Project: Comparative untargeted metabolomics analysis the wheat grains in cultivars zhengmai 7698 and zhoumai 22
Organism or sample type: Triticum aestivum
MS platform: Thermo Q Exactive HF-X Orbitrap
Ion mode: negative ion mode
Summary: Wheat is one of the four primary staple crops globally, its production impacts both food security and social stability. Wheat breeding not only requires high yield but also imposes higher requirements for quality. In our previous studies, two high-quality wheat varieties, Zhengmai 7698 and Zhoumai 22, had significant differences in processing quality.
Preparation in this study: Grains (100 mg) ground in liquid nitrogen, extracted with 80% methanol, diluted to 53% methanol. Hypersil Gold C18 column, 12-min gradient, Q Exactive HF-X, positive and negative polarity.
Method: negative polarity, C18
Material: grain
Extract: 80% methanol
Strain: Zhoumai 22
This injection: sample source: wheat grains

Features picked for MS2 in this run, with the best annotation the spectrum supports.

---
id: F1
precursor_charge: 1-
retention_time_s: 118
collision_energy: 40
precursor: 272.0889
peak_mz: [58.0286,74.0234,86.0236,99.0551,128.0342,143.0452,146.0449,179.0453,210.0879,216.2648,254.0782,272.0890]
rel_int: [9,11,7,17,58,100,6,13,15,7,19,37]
Assigned ions: 210.0879 C9H12N3O3-, 143.0452 C5H7N2O3-, 128.0342 C5H6NO3-, 99.0551 C4H7N2O-. Composition C10H14N3O6-; not identified further. Likely class: Carboxylic acids and derivatives. Estimated probability 1.00.

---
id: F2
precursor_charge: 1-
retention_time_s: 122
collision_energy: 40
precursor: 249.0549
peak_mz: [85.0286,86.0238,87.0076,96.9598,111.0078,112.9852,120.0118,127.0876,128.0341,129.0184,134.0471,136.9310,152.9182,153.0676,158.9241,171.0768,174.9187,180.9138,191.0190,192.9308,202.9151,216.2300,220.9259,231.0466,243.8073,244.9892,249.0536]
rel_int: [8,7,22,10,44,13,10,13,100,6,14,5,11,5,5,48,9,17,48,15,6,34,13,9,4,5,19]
Peaks explained: 171.0768 C7H11N2O3-, 128.0341 C5H6NO3-, 111.0078 C5H3O3-, 87.0076 C3H3O3-. C8H13N2O5S-; most likely C8H14N2O5S as [M-H]-. No structure assigned. Likely class: Carboxylic acids and derivatives. Estimated probability 0.98.
Structure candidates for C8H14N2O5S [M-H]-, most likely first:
- gamma-Glutamylcysteine, NC(CCC(=O)NC(CS)C(=O)O)C(=O)O (0.24)
- none of these (0.76)

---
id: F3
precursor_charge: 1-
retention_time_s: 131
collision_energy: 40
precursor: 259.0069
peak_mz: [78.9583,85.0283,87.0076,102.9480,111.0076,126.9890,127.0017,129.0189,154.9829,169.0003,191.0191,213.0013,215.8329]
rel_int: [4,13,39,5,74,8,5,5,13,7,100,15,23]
Composition C7H8NaO9-; not identified further. Likely class: Carboxylic acids and derivatives. This ion alone may not settle the call. Estimated probability 0.90.

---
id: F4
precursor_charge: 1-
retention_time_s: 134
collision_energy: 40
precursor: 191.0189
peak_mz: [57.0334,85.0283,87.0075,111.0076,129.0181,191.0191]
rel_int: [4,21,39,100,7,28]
Fragments: 111.0076 C5H3O3-, 87.0075 C3H3O3-. Neutral formula C6H8O7 ([M-H]-); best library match Citric acid, SMILES O=C(O)CC(O)(CC(=O)O)C(=O)O. Co-elutes with F3, which gives this ion as a fragment: possibly formed in the source.

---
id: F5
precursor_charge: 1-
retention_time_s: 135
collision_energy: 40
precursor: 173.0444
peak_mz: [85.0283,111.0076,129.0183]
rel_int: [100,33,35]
Assigned ions: 129.0183 C5H5O4-, 85.0283 C4H5O2-. Composition C7H9O5-; not identified further. Estimated probability 0.92.

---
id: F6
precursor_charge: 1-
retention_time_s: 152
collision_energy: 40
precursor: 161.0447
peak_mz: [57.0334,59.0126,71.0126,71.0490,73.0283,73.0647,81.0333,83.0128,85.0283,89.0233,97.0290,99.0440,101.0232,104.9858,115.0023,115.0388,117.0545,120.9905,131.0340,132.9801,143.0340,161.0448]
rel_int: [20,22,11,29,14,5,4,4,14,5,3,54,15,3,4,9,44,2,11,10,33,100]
Main product ions: 143.0340 C6H7O4-, 117.0545 C5H9O3-, 99.0440 C5H7O2-, 71.0490 C4H7O-. Composition C6H9O5-; not identified further. Likely class: Fatty Acyls. Estimated probability 1.00.

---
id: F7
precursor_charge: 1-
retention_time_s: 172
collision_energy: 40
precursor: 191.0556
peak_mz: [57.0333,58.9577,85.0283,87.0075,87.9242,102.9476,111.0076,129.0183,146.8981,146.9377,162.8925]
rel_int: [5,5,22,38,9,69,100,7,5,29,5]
Peaks explained: 111.0076 C5H3O3-, 87.0075 C3H3O3-, 85.0283 C4H5O2-. Composition C7H11O6-; not identified further. Likely class: Organooxygen compounds. Estimated probability 1.00.

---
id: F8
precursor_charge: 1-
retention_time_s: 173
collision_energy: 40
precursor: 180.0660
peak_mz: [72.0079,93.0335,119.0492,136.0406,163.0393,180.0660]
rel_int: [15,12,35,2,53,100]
Fragment formulas: 163.0393 C9H7O3-, 119.0492 C8H7O-, 93.0335 C6H5O-, 72.0079 C2H2NO2-. [M-H]- of Tyrosine (C9H11NO3); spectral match. NC(Cc1ccc(O)cc1)C(=O)O Alternative with the same formula: 3-Hydroxyphenylalanine (NC(Cc1cccc(O)c1)C(=O)O).

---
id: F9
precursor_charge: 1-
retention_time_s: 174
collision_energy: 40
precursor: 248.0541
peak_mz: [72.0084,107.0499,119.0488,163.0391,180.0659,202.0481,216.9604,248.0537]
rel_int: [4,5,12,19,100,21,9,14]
Composition C10H11NNaO5-; not identified further. Likely class: Carboxylic acids and derivatives. This ion alone may not settle the call. Estimated probability 0.98.

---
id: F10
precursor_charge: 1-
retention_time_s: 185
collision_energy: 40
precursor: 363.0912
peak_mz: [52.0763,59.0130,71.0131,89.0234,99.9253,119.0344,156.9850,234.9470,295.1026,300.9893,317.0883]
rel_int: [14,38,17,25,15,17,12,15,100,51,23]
Composition C12H20NaO11-; not identified further. This ion alone may not settle the call. Estimated probability 0.90.

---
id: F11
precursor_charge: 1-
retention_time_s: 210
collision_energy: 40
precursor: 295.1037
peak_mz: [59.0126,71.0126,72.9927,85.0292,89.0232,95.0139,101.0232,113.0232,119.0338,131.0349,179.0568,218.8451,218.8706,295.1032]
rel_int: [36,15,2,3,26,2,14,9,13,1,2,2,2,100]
C11H19O9-; most likely C11H20O9 as [M-H]-. No structure assigned. Estimated probability 0.99.

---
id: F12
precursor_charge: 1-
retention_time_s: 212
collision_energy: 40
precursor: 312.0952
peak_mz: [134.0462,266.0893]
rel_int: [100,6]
Composition C11H14N5O6-; not identified further. Estimated probability 0.99.
